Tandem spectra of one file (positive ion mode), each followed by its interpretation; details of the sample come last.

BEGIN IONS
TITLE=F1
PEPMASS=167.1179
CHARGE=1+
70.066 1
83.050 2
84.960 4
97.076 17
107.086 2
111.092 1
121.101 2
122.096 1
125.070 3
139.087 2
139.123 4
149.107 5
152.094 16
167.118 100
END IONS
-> Fragments: 149.107 C9H13N2+, 139.123 C8H15N2+, 139.087 C7H11N2O+, 125.070 C6H9N2O+, 97.076 C5H9N2+, 83.050 C5H7O+. Likely formula C9H14N2O ([M+H]+, ion C9H15N2O+). RT 167 s.
Structure candidates for C9H14N2O [M+H]+, most likely first: 6-ethyl-3-propan-2-yl-1H-pyrazin-2-one, CCc1cnc(C(C)C)c(=O)[nH]1 (31%); 5,6-dimethyl-3-propan-2-yl-1H-pyrazin-2-one, Cc1nc(C(C)C)c(=O)[nH]c1C (7%); something else (62%)

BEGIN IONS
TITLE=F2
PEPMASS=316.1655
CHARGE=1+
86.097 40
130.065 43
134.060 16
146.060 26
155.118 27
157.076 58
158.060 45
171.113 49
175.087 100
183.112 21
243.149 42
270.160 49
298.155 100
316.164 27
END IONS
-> Neutral losses: H2O (water) to 298.155. C17H21N3O3, [M+H]+, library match (level 2). SMILES CC(C)CC1NC(=O)C2CC3(O)c4ccccc4NC3N2C1=O No standard was run, so an isomer is possible. RT 166 s.

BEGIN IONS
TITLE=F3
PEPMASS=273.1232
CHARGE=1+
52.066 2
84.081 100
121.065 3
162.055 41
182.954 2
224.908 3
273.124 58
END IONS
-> Peaks explained: 162.055 C9H8NO2+, 84.081 C5H10N+. Likely formula C15H16N2O3 ([M+H]+, ion C15H17N2O3+). RT 165 s.

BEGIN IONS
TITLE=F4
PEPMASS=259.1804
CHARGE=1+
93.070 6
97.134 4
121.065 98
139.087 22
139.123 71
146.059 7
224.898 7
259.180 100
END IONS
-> Assigned ions: 139.123 C8H15N2+, 139.087 C7H11N2O+, 121.065 C8H9O+, 93.070 C7H9+. Composition C16H23N2O+; not identified further. RT 163 s.

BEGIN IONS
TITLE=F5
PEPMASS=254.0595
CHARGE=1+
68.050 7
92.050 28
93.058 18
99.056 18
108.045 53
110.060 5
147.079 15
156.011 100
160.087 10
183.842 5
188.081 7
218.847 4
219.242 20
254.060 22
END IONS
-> Peaks explained: 156.011 C6H6NO2S+, 108.045 C6H6NO+. Likely formula C10H11N3O3S ([M+H]+, ion C10H12N3O3S+). Class: Benzene and substituted derivatives. RT 168 s.

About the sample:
Source: Escherichia coli
Instrument: Q Exactive HF
Preparation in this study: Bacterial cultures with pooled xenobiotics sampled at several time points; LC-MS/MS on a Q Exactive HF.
Time: time point 7
Method: Q Exactive HF
Treatment: control (no xenobiotics)
Data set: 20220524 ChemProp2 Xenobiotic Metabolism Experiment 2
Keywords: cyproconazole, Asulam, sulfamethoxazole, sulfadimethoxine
